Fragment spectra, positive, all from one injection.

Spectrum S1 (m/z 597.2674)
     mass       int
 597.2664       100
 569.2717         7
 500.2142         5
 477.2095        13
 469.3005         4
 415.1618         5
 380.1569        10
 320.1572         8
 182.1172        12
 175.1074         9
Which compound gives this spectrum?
Ion C32H38N4NaO6+, likely [M+Na]+ of C32H38N4O6; structure open. Class: Peptidomimetics. This ion alone may not settle the call. It comes off at 353 s.
Assigned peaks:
- 597.2664 precursor
- 569.2717 C31H38N4NaO5+ (loss of CO)
- 500.2142 C27H31N3NaO5+ (loss of C5H7NO)
- 477.2095 C24H30N4NaO5+
- 380.1569 C19H23N3NaO4+
- 320.1572 C14H23N3NaO4+
- 182.1172 C10H16NO2+
- 175.1074 C7H15N2O3+

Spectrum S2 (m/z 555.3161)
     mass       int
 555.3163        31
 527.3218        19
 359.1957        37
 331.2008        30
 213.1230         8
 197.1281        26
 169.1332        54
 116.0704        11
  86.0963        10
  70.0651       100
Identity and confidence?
Ion C30H43N4O6+, likely [M+H]+ of C30H42N4O6; structure open. It comes off at 377 s.
Assigned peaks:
- 555.3163 precursor
- 527.3218 C29H43N4O5+ (loss of CO)
- 359.1957 C20H27N2O4+
- 331.2008 C19H27N2O3+
- 213.1230 C10H17N2O3+
- 197.1281 C10H17N2O2+
- 169.1332 C9H17N2O+
- 116.0704 C5H10NO2+
- 86.0963 C5H12N+
- 70.0651 C4H8N+

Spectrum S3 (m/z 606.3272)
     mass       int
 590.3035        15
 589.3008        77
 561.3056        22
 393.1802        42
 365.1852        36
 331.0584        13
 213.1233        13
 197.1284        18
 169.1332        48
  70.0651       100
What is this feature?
Ion C33H44N5O6+, likely [M+NH4]+ of C33H40N4O6; structure open. It comes off at 380 s.
Candidates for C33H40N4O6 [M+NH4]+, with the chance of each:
- CC(C)C1NC(=O)C2CCCN2C(=O)C(Cc2ccccc2)NC(=O)C(Cc2ccccc2)OC(=O)C2CCCN2C1=O (in silico): 0.22
- not listed: 0.78
Assigned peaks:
- 589.3008 C33H41N4O6+ (loss of NH3)
- 561.3056 C32H41N4O5+ (loss of CH3NO)
- 393.1802 C23H25N2O4+
- 365.1852 C22H25N2O3+
- 213.1233 C10H17N2O3+
- 197.1284 C10H17N2O2+
- 169.1332 C9H17N2O+
- 70.0651 C4H8N+

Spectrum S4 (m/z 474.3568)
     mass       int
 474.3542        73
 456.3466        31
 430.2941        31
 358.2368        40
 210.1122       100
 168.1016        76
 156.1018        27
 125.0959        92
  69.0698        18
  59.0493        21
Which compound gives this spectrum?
Composition C29H48NO4+; not identified further. It comes off at 439 s.
Assigned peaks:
- 474.3542 precursor
- 456.3466 C29H46NO3+ (loss of H2O)
- 430.2941 C26H40NO4+ (loss of C3H8)
- 358.2368 C22H32NO3+
- 210.1122 C11H16NO3+
- 168.1016 C9H14NO2+
- 156.1018 C8H14NO2+
- 125.0959 C8H13O+
- 69.0698 C5H9+
- 59.0493 C3H7O+

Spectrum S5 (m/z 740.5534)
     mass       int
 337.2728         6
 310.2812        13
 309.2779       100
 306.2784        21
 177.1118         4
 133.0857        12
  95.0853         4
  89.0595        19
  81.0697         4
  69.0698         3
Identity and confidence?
Composition C38H78NO12+; not identified further. Class: Fatty Acyls. It comes off at 505 s.
Assigned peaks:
- 337.2728 C21H37O3+
- 309.2779 C20H37O2+
- 306.2784 C20H36NO+
- 133.0857 C6H13O3+
- 95.0853 C7H11+
- 89.0595 C4H9O2+
- 81.0697 C6H9+

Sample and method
Sample origin: Alternaria
Mass spectrometer: Q Exactive
Time: 3 weeks
Material: fungal culture extract
Extract: ethyl acetate
Method: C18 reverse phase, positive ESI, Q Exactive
Study: Chemical and Genetic Fungal Diversity
Repository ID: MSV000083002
